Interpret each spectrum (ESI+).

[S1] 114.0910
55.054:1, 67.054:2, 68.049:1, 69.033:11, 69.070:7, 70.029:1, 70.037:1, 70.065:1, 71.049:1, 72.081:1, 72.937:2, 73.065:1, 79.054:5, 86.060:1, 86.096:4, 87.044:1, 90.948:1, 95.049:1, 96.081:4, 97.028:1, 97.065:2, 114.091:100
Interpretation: The ion is C6H12NO+. (p = 1.00). Eluted at 3.2 min.
Annotated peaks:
  55.054 C4H7+
  67.054 C5H7+
  68.049 C4H6N+
  69.033 C4H5O+
  69.070 C5H9+
  70.029 C3H4NO+
  70.065 C4H8N+
  71.049 C4H7O+
  72.081 C4H10N+
  73.065 C4H9O+
  79.054 C6H7+
  86.060 C4H8NO+
  86.096 C5H12N+
  96.081 C6H10N+
  97.065 C6H9O+
  114.091 C6H12NO+ (precursor)

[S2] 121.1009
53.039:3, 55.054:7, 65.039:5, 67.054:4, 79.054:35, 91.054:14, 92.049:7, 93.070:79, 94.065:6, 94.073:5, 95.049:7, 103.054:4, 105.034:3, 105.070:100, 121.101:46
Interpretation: The ion is C9H13+. (p = 1.00). Eluted at 3.2 min.
Annotated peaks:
  55.054 C4H7+
  65.039 C5H5+
  79.054 C6H7+
  91.054 C7H7+
  93.070 C7H9+
  105.070 C8H9+
  121.101 C9H13+ (precursor)

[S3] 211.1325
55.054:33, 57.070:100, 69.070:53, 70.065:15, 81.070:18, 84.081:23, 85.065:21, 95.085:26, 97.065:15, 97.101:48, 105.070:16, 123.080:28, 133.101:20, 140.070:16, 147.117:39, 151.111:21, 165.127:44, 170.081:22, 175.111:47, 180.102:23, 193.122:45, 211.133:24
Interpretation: Precursor ion composition C12H19O3+; no structure assigned. Eluted at 3.2 min.
Annotated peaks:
  55.054 C4H7+
  57.070 C4H9+
  69.070 C5H9+
  81.070 C6H9+
  85.065 C5H9O+
  95.085 C7H11+
  97.065 C6H9O+
  97.101 C7H13+
  105.070 C8H9+
  123.080 C8H11O+
  133.101 C10H13+
  147.117 C11H15+
  151.111 C10H15O+
  165.127 C11H17O+
  175.111 C12H15O+
  193.122 C12H17O2+
  211.133 C12H19O3+ (precursor)

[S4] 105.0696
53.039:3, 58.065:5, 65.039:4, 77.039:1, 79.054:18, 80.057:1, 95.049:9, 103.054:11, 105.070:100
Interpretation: The ion is C8H9+. (p = 1.00). Eluted at 3.2 min.
Annotated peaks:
  53.039 C4H5+
  65.039 C5H5+
  79.054 C6H7+
  105.070 C8H9+ (precursor)

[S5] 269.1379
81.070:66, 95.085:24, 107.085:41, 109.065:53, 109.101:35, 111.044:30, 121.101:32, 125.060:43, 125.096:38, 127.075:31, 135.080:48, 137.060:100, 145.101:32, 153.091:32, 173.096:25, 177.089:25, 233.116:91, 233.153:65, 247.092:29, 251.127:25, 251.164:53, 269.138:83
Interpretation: The ion is C14H21O5+. (p = 1.00). Eluted at 3.3 min.
Annotated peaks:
  81.070 C6H9+
  95.085 C7H11+
  107.085 C8H11+
  109.065 C7H9O+
  109.101 C8H13+
  111.044 C6H7O2+
  121.101 C9H13+
  125.060 C7H9O2+
  125.096 C8H13O+
  127.075 C7H11O2+
  135.080 C9H11O+
  137.060 C8H9O2+
  145.101 C11H13+
  153.091 C9H13O2+
  173.096 C12H13O+
  233.116 C14H17O3+
  251.127 C14H19O4+
  269.138 C14H21O5+ (precursor)

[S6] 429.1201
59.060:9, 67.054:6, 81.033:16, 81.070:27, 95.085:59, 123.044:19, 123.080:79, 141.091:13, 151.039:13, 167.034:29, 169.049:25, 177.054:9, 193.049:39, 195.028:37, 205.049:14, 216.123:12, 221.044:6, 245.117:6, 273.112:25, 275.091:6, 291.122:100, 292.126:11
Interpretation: Ion C19H25O9S+, likely [M+H]+ of C19H24O9S; structure open. Class: Macrolides and analogues. (p = 0.98). Eluted at 3.3 min.
Annotated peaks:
  67.054 C5H7+
  81.033 C5H5O+
  81.070 C6H9+
  95.085 C7H11+
  123.044 C7H7O2+
  123.080 C8H11O+
  141.091 C8H13O2+
  151.039 C8H7O3+
  167.034 C8H7O4+
  169.049 C8H9O4+
  177.054 C10H9O3+
  193.049 C10H9O4+
  195.028 C9H7O5+
  205.049 C11H9O4+
  221.044 C11H9O5+
  245.117 C15H17O3+
  273.112 C16H17O4+
  275.091 C15H15O5+
  291.122 C16H19O5+

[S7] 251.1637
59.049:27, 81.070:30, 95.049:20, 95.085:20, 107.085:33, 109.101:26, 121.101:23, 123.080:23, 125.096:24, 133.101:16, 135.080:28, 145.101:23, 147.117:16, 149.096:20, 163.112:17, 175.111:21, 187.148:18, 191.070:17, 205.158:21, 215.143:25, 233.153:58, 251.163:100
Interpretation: The ion is C15H23O3+. (p = 1.00). Eluted at 3.3 min.
Annotated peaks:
  59.049 C3H7O+
  81.070 C6H9+
  95.049 C6H7O+
  95.085 C7H11+
  107.085 C8H11+
  109.101 C8H13+
  121.101 C9H13+
  123.080 C8H11O+
  125.096 C8H13O+
  133.101 C10H13+
  135.080 C9H11O+
  145.101 C11H13+
  147.117 C11H15+
  149.096 C10H13O+
  163.112 C11H15O+
  175.111 C12H15O+
  187.148 C14H19+
  205.158 C14H21O+
  215.143 C15H19O+
  233.153 C15H21O2+
  251.163 C15H23O3+ (precursor)

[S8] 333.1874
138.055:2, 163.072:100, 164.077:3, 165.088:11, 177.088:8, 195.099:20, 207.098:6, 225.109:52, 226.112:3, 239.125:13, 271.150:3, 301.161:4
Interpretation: Ion C12H25N6O5+, likely [M+H]+ of C12H24N6O5; structure open. (p = 0.98). Eluted at 3.3 min.
Ranked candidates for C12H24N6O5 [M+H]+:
  COCN(COC)c1nc(NCO)nc(N(COC)COC)n1: 47%
  COCNc1nc(N(CO)COC)nc(N(COC)COC)n1: 30%
  none of these: 23%
Annotated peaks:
  163.072 C6H7N6+
  165.088 C6H9N6+
  177.088 C7H9N6+
  239.125 C9H15N6O2+

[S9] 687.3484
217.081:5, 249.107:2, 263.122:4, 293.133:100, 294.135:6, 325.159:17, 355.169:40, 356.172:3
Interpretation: Ion C24H48N12NaO10+, likely [2M+Na]+ of C12H24N6O5; structure open. Another ion of the same compound would help confirm this. (p = 0.91). Eluted at 3.3 min.

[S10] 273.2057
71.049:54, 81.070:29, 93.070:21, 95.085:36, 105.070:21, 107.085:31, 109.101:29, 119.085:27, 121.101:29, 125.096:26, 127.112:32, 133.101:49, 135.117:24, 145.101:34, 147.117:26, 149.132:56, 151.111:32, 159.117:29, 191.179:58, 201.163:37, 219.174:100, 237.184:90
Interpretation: Ion C15H29O4+, likely [M+H]+ of C15H28O4; structure open. (p = 0.96). Eluted at 3.4 min.
Annotated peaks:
  71.049 C4H7O+
  81.070 C6H9+
  93.070 C7H9+
  95.085 C7H11+
  105.070 C8H9+
  107.085 C8H11+
  109.101 C8H13+
  119.085 C9H11+
  121.101 C9H13+
  125.096 C8H13O+
  127.112 C8H15O+
  133.101 C10H13+
  135.117 C10H15+
  145.101 C11H13+
  147.117 C11H15+
  149.132 C11H17+
  159.117 C12H15+
  191.179 C14H23+
  201.163 C15H21+
  219.174 C15H23O+
  237.184 C15H25O2+

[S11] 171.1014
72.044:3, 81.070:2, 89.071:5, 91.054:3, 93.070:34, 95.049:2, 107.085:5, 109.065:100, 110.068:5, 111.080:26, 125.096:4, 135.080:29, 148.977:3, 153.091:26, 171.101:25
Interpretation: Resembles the [M+H]+ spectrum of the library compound (CC=CC(CC(=O)O)CC(=O)O, m/z 173.0808); the precursor differs by +CH2 -O. That gives C9H14O3 ([M+H]+). The formula is firmer than the structure. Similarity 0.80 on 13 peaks. Eluted at 3.4 min.
Annotated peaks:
  81.070 C6H9+
  91.054 C7H7+
  93.070 C7H9+
  95.049 C6H7O+
  107.085 C8H11+
  109.065 C7H9O+
  111.080 C7H11O+
  125.096 C8H13O+
  135.080 C9H11O+
  153.091 C9H13O2+
  171.101 C9H15O3+ (precursor)

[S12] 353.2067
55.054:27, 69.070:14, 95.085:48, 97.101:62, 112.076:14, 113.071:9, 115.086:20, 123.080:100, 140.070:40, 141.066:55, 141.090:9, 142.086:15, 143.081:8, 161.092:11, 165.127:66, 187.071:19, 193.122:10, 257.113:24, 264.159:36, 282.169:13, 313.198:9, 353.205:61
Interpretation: The ion is C18H29N2O5+. (p = 0.93). Eluted at 3.4 min.
Annotated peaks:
  55.054 C4H7+
  69.070 C5H9+
  95.085 C7H11+
  97.101 C7H13+
  112.076 C6H10NO+
  113.071 C5H9N2O+
  115.086 C5H11N2O+
  123.080 C8H11O+
  140.070 C7H10NO2+
  141.066 C6H9N2O2+
  141.090 C8H13O2+
  142.086 C7H12NO2+
  143.081 C6H11N2O2+
  161.092 C6H13N2O3+
  165.127 C11H17O+
  187.071 C7H11N2O4+
  193.122 C12H17O2+
  257.113 C11H17N2O5+
  264.159 C15H22NO3+
  282.169 C15H24NO4+
  353.205 C18H29N2O5+ (precursor)

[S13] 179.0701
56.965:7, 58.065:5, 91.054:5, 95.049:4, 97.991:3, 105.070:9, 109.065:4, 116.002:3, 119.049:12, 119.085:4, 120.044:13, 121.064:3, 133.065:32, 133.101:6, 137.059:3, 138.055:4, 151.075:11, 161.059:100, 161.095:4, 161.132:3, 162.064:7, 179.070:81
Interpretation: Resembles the [M+H-H2O]+ spectrum of 3,4-dihydroxyphenylglycol (OCC(O)c1ccc(O)c(O)c1, m/z 153.0546); the precursor differs by +C2H2. That gives C10H11O3+. The scaffold is a hypothesis. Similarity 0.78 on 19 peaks. Eluted at 3.4 min.
Annotated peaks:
  95.049 C6H7O+
  105.070 C8H9+
  109.065 C7H9O+
  119.049 C8H7O+
  121.064 C8H9O+
  133.065 C9H9O+
  137.059 C8H9O2+
  151.075 C9H11O2+
  161.059 C10H9O2+
  179.070 C10H11O3+ (precursor)

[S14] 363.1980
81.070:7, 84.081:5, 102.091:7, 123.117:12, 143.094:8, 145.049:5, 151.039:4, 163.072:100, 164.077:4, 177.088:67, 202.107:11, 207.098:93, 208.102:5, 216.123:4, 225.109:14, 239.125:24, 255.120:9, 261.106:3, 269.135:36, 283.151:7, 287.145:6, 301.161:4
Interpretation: Ion C13H27N6O6+, likely [M+H]+ of C13H26N6O6; structure open. Class: Organonitrogen compounds. (p = 0.92). Eluted at 3.4 min.
Ranked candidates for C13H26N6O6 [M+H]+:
  COCN(CO)c1nc(N(CO)COC)nc(N(COC)COC)n1: 46%
  COCN(COC)c1nc(N(CO)CO)nc(N(COC)COC)n1: 23%
  none of these: 31%
Annotated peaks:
  81.070 C6H9+
  84.081 C5H10N+
  102.091 C5H12NO+
  123.117 C9H15+
  145.049 C6H9O4+
  163.072 C6H7N6+
  177.088 C7H9N6+
  202.107 C9H16NO4+
  269.135 C10H17N6O3+
  283.151 C11H19N6O3+
  287.145 C10H19N6O4+

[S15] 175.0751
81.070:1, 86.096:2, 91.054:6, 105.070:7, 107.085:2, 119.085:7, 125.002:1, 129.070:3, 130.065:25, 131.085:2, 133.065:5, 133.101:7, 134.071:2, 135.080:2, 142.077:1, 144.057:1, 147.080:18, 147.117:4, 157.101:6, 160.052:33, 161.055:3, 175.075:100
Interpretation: The ion is C11H11O2+. (p = 0.95). Eluted at 3.4 min.
Annotated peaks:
  91.054 C7H7+
  105.070 C8H9+
  119.085 C9H11+
  129.070 C10H9+
  131.085 C10H11+
  133.065 C9H9O+
  147.080 C10H11O+
  160.052 C10H8O2+•
  175.075 C11H11O2+ (precursor)

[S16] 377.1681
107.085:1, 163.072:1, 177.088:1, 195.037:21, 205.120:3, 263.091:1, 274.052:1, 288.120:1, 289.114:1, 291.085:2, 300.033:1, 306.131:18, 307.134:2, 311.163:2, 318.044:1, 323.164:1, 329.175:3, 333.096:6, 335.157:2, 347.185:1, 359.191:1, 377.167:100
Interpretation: No annotation. Eluted at 3.4 min.

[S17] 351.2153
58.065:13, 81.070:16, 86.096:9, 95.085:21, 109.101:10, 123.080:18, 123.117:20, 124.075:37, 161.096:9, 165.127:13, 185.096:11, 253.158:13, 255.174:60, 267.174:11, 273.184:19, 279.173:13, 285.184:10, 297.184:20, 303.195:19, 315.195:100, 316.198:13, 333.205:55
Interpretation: No confident match or formula. Eluted at 3.5 min.

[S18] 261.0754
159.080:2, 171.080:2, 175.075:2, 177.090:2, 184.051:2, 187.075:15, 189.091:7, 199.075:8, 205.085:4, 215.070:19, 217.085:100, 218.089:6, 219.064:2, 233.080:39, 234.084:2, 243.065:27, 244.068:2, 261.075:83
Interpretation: The ion is C14H13O5+. (p = 1.00). Eluted at 3.5 min.
Annotated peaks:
  187.075 C12H11O2+
  189.091 C12H13O2+
  199.075 C13H11O2+
  215.070 C13H11O3+
  217.085 C13H13O3+
  233.080 C13H13O4+
  243.065 C14H11O4+
  261.075 C14H13O5+ (precursor)

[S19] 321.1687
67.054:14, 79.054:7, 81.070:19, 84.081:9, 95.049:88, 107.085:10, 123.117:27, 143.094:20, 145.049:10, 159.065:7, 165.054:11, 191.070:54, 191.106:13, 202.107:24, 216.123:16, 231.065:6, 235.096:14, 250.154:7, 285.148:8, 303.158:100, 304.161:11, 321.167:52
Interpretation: Unassigned. Eluted at 3.5 min.

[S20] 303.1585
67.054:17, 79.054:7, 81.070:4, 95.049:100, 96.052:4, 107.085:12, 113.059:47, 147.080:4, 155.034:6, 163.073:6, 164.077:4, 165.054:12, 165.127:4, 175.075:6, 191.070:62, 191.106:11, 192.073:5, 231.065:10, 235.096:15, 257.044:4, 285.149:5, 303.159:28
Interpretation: The ion is C18H23O4+. (p = 1.00). Eluted at 3.5 min.
Annotated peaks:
  67.054 C5H7+
  79.054 C6H7+
  81.070 C6H9+
  95.049 C6H7O+
  107.085 C8H11+
  113.059 C6H9O2+
  155.034 C7H7O4+
  165.054 C9H9O3+
  175.075 C11H11O2+
  191.070 C11H11O3+
  191.106 C12H15O2+
  231.065 C13H11O4+
  235.096 C13H15O4+
  285.149 C18H21O3+
  303.159 C18H23O4+ (precursor)

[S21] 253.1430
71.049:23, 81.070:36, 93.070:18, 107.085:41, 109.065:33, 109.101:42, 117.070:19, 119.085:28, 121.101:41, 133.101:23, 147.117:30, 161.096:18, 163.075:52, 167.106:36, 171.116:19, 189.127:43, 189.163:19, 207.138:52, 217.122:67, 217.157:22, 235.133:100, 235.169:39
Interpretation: The ion is C14H21O4+. (p = 1.00). Eluted at 3.5 min.
Annotated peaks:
  71.049 C4H7O+
  81.070 C6H9+
  93.070 C7H9+
  107.085 C8H11+
  109.065 C7H9O+
  109.101 C8H13+
  117.070 C9H9+
  119.085 C9H11+
  121.101 C9H13+
  133.101 C10H13+
  147.117 C11H15+
  161.096 C11H13O+
  163.075 C10H11O2+
  167.106 C10H15O2+
  171.116 C13H15+
  189.127 C13H17O+
  207.138 C13H19O2+
  217.122 C14H17O2+
  235.133 C14H19O3+

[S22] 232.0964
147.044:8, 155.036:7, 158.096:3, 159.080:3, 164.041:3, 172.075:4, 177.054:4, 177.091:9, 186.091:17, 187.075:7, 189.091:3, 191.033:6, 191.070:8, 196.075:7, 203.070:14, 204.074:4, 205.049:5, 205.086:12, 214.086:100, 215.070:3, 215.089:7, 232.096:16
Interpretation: The ion is C13H14NO3+. (p = 0.99). Eluted at 3.5 min.
Annotated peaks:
  147.044 C9H7O2+
  177.054 C10H9O3+
  177.091 C11H13O2+
  186.091 C12H12NO+
  187.075 C12H11O2+
  191.070 C11H11O3+
  196.075 C13H10NO+
  203.070 C12H11O3+
  205.086 C12H13O3+
  214.086 C13H12NO2+
  232.096 C13H14NO3+ (precursor)

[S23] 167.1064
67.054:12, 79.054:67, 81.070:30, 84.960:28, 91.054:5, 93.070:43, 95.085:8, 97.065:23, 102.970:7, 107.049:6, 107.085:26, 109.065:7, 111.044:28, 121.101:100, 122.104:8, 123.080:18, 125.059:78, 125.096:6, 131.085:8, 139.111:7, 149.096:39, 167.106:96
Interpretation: The ion is C10H15O2+. (p = 1.00) May be an in-source fragment of S21. Eluted at 3.5 min.
Annotated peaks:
  67.054 C5H7+
  79.054 C6H7+
  81.070 C6H9+
  91.054 C7H7+
  93.070 C7H9+
  95.085 C7H11+
  97.065 C6H9O+
  107.049 C7H7O+
  107.085 C8H11+
  109.065 C7H9O+
  111.044 C6H7O2+
  121.101 C9H13+
  123.080 C8H11O+
  125.059 C7H9O2+
  125.096 C8H13O+
  131.085 C10H11+
  139.111 C9H15O+
  149.096 C10H13O+
  167.106 C10H15O2+ (precursor)

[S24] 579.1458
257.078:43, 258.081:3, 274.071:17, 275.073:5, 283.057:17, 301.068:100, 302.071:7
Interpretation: The ion is C28H28NaO12+. (p = 0.97). Eluted at 3.5 min.
Annotated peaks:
  257.078 C13H14NaO4+
  283.057 C14H12NaO5+
  301.068 C14H14NaO6+

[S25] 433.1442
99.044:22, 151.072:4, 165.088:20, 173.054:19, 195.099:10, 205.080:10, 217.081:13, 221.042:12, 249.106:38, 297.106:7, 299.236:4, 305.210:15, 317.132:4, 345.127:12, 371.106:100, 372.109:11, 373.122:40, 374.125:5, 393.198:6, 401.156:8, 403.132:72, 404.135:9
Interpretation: No annotation. Eluted at 3.5 min.

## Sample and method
Source: Alternaria
Mass spectrometer: Q Exactive
Preparation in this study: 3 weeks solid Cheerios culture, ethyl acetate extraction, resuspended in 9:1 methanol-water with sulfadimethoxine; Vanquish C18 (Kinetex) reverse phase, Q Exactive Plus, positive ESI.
Time: 3 weeks
Material: fungal culture extract
Extract: ethyl acetate
Method: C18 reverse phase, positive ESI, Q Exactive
Data set: Chemical and Genetic Fungal Diversity
MassIVE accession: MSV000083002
